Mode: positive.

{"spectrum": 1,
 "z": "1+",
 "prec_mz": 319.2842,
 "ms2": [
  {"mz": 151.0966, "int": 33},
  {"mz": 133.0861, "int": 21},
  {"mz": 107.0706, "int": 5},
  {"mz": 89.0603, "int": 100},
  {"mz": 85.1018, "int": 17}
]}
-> Triethylene Glycol Monododecyl Ether, C18H38O4, [M+H]+, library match (level 2). SMILES C(CCC)CCCCCCCCOCCOCCOCCO The spectrum does not place double bonds or branches. RT 10.9 min.
Peak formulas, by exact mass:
m/z 85.1018 C6H13+
m/z 107.0706 C4H11O3+
m/z 151.0966 C6H15O4+

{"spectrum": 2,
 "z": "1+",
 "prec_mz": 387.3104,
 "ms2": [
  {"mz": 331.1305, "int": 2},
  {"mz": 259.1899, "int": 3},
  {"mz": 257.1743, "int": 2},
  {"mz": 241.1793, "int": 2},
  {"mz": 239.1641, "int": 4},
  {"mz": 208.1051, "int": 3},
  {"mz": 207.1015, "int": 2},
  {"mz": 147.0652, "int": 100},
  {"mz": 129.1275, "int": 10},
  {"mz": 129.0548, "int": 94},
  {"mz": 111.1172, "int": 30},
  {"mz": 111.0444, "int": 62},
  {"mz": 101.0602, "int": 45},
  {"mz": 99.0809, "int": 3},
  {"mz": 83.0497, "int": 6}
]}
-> Likely formula C22H42O5 ([M+H]+, ion C22H43O5+). Likely class: Fatty Acyls. RT 11.0 min.
Peak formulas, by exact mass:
m/z 83.0497 C5H7O+
m/z 101.0602 C5H9O2+
m/z 111.0444 C6H7O2+
m/z 111.1172 C8H15+
m/z 129.0548 C6H9O3+
m/z 129.1275 C8H17O+
m/z 147.0652 C6H11O4+

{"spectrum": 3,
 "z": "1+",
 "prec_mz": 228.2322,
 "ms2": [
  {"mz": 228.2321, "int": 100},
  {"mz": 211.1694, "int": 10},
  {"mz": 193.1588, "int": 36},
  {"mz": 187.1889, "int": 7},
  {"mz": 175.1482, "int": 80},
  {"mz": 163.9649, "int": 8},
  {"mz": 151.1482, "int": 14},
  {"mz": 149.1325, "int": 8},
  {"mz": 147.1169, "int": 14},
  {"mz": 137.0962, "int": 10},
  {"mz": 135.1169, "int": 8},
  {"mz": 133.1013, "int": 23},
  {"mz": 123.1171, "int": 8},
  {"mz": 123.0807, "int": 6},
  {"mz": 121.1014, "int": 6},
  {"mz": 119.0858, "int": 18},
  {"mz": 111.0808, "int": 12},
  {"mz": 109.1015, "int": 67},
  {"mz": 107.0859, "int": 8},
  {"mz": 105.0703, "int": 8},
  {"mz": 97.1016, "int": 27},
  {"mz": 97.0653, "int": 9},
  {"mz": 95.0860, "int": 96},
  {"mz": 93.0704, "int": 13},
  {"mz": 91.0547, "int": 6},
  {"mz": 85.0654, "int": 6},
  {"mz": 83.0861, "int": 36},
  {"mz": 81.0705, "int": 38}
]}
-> Composition C14H30NO+; not identified further. RT 11.0 min.
Peak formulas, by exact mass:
m/z 81.0705 C6H9+
m/z 83.0861 C6H11+
m/z 85.0654 C5H9O+
m/z 93.0704 C7H9+
m/z 95.0860 C7H11+
m/z 97.0653 C6H9O+
m/z 97.1016 C7H13+
m/z 107.0859 C8H11+
m/z 109.1015 C8H13+
m/z 111.0808 C7H11O+
m/z 121.1014 C9H13+
m/z 123.1171 C9H15+
m/z 151.1482 C11H19+ (C3H11NO lost)
m/z 228.2321 C14H30NO+ precursor

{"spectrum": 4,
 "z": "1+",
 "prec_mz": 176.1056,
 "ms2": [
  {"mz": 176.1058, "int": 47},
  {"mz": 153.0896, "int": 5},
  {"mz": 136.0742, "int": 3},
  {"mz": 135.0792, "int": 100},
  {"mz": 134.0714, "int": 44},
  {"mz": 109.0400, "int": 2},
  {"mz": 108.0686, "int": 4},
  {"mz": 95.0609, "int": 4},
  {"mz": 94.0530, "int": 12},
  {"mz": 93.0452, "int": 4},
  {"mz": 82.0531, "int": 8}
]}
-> No annotation. RT 11.0 min.

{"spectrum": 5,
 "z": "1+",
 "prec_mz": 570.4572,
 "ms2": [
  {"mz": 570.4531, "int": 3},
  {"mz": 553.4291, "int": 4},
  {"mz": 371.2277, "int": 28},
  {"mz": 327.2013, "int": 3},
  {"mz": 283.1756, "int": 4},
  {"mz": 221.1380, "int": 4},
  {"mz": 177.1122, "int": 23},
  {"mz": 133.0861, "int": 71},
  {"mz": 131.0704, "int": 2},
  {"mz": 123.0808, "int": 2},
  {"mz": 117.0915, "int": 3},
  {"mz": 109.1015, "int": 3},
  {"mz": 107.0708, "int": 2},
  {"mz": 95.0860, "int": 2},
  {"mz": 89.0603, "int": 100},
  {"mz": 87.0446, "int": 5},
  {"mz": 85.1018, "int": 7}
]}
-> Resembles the [M+NH4]+ spectrum of Polidocanol (CCCCCCCCCCCCOCCOCCOCCOCCOCCOCCOCCOCCOCCO, m/z 600.4681); the precursor differs by -CH2O. Likely C29H60O9, observed as [M+NH4]+. The scaffold is a hypothesis. RT 11.0 min.
Peak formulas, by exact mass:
m/z 85.1018 C6H13+
m/z 87.0446 C4H7O2+
m/z 89.0603 C4H9O2+
m/z 107.0708 C4H11O3+
m/z 117.0915 C6H13O2+
m/z 131.0704 C6H11O3+
m/z 133.0861 C6H13O3+
m/z 177.1122 C8H17O4+
m/z 221.1380 C10H21O5+
m/z 283.1756 C12H27O7+
m/z 327.2013 C14H31O8+
m/z 371.2277 C16H35O9+
m/z 570.4531 C29H64NO9+ precursor

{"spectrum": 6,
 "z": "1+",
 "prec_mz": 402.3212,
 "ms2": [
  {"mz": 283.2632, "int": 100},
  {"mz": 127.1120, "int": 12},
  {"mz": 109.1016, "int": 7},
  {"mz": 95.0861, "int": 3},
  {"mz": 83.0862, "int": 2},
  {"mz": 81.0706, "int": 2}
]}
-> Precursor ion composition C22H44NO5+; no structure assigned. RT 11.0 min.
Peak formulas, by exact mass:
m/z 109.1016 C8H13+
m/z 127.1120 C8H15O+
m/z 283.2632 C18H35O2+

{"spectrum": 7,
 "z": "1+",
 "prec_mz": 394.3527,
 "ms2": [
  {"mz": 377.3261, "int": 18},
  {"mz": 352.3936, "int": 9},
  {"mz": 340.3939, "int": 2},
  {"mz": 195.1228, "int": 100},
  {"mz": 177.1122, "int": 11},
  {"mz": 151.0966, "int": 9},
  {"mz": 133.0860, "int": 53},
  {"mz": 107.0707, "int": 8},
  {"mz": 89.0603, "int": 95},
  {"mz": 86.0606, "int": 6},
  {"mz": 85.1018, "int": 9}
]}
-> Likely formula C21H44O5 ([M+NH4]+, ion C21H48NO5+). RT 11.1 min.
Peak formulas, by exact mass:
m/z 85.1018 C6H13+
m/z 107.0707 C4H11O3+
m/z 151.0966 C6H15O4+
m/z 195.1228 C8H19O5+
m/z 377.3261 C21H45O5+ (NH3 lost)
Candidates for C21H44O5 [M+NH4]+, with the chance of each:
13% 2-[2-[2-(2-tridecoxyethoxy)ethoxy]ethoxy]ethanol, CCCCCCCCCCCCCOCCOCCOCCOCCO
6% 2-[2-[2-(2-tridecan-7-yloxyethoxy)ethoxy]ethoxy]ethanol, CCCCCCC(CCCCCC)OCCOCCOCCOCCO
4% CCCCCCCCCCCC(C)OCCOCCOCCOCCO (in silico)
77% something else

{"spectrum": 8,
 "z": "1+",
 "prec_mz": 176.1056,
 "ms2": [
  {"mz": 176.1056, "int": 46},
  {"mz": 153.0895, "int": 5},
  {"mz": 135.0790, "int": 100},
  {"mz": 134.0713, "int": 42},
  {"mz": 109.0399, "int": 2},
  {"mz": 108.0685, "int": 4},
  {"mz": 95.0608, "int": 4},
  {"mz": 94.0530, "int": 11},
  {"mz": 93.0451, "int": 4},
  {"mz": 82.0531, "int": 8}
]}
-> No annotation. RT 11.1 min.

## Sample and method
Organism or sample type: Pseudo-nitzschia delicatissima
Acquired on: Q Exactive
Run details: material: cell extract; method: Q Exactive, positive mode, top5 DDA; extract: 20% methanol
Data set: Pseudonitzschia Cell Extracts 191228
MassIVE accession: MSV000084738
